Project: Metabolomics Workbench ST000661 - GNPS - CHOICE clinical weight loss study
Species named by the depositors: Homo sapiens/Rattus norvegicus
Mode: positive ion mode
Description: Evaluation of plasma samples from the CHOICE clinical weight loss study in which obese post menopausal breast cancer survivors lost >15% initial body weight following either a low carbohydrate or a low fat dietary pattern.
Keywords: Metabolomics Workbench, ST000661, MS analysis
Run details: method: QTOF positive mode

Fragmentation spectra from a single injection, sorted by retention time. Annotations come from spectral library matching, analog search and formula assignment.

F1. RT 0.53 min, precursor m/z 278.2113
278.211:100[precursor] 260.201:45[C17H26NO+ loss of H2O] 58.069:37 121.065:19[C8H9O+] 215.143:12[C15H19O+ loss of C2H9NO] 147.080:11[C10H11O+] 173.097:4 159.080:4 91.056:2 135.080:1[C9H11O+] 158.073:1 132.058:1 243.126:1 195.035:1 115.055:1 178.123:1 163.100:1 177.115:1 152.143:1[C10H18N+] 218.093:1 233.157:1 141.070:1 144.058:1 145.066:1 162.090:1 146.078:1
Assignment: Level 2: Venlafaxine | C17H27NO2 | [M+H]+ | COc1ccc(C(CN(C)C)C2(O)CCCCC2)cc1

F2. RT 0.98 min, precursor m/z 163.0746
105.034:100[C7H5O+ loss of C3H6O] 163.075:79[precursor] 77.040:39[C6H5+ loss of C4H6O2] 53.041:7 53.050:6 145.004:6
Assignment: Ion C10H11O2+, likely [M+H]+ of C10H10O2; structure open. Confidence 0.94.
Structure candidates for C10H10O2 [M+H]+, most likely first: Benzoylacetone, CC(=O)CC(=O)c1ccccc1, p=31%; 1-(7-methoxycyclohepta-1,3,4,6-tetraen-1-yl)ethanone, COC1=CC=C=CC=C1C(C)=O, p=17%; [6-(2-methoxyethenyl)cyclohexa-2,4-dien-1-ylidene]methanone, COC=CC1C=CC=CC1=C=O, p=16%; not listed, p=36%

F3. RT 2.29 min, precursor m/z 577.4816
577.483:100[precursor] 559.474:29[C36H63O4+ loss of H2O] 391.358:7[C26H47O2+] 541.456:6 428.757:6 556.883:5 517.322:4 375.363:4[C26H47O+] 279.234:4[C18H31O2+] 429.388:3 245.222:3 523.447:3 185.118:3[C10H17O3+] 463.377:2[C29H51O4+] 139.110:2 513.486:2 121.102:2[C9H13+] 165.128:2[C11H17O+] 428.781:2 147.114:1 405.367:1 339.256:1 263.233:1 371.098:1 421.370:1[C27H49O3+] 399.323:1 559.366:1 447.388:1
Assignment: Composition C36H65O5+; not identified further. Confidence 0.95.

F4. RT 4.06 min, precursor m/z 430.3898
430.387:100[precursor] 297.279:20[C19H37O2+] 174.149:12[C9H20NO2+] 156.137:6 372.063:4 98.097:2[C6H12N+] 395.364:2 57.074:2 195.037:1 412.353:1 166.097:1 378.299:1
Assignment: Ion C25H52NO4+, likely [M+H]+ of C25H51NO4; structure open. Class: Fatty Acyls. Confidence 0.95.
Structure candidates for C25H51NO4 [M+H]+, most likely first: CCCCCCCCCCCCCCCC(=O)OC(C)CN(CC(C)O)CC(C)O (in silico), p=17%; not listed, p=83%

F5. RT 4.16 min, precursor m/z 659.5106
659.510:100[precursor] 184.073:48[C5H15NO4P+] 599.427:10 599.278:2 125.004:1 195.036:1
Assignment: Level 3: SM 31:2;O2 | C36H71N2O6P | [M+H]+.

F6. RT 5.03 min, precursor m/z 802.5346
802.535:100[precursor] 784.587:21 184.072:18[C5H15NO4P+] 697.528:3 690.414:3[C38H61NO8P+] 416.185:2 219.177:2 444.220:2 743.481:2 619.462:2 475.263:2[C27H40O5P+] 220.177:1 608.476:1 799.968:1 689.391:1 527.288:1 503.284:1 503.303:1 742.281:1 638.465:1
Assignment: Level 3: PC 38:8 | C46H76NO8P | [M+H]+.

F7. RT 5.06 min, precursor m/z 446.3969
428.387:100[C29H50NO+ loss of H2O] 446.398:43[precursor] 307.298:10[C21H39O+] 418.377:8 139.075:8[C8H11O2+] 428.409:7 230.157:6 83.085:5[C6H11+] 123.082:3 290.299:2 71.090:1
Assignment: Best ion formula, uncertain: C29H52NO2+. Confidence 0.73.
Structure candidates for C29H51NO2 [M+H]+, most likely first: Cc1c(C)c2c(c(C)c1NO)CCC(C)(CCCC(C)CCCC(C)CCCC(C)C)O2, p=10%; Cc1c(N)c(C)c2c(c1CO)OC(C)(CCCC(C)CCCC(C)CCCC(C)C)CC2 (in silico), p=4%; not listed, p=86%

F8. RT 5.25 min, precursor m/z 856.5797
856.570:100 184.072:24[C9H12O4+•] 759.532:9[C45H76O7P+ loss of C5H7NO] 698.426:8 838.469:6 711.488:5 796.490:4 798.565:3 312.070:3 697.469:3 796.554:2 779.389:2 185.075:2 163.056:2 104.105:1 519.514:1
Assignment: [M+H]+ of PC 42:9, C50H82NO8P (rule-based lipid annotation).
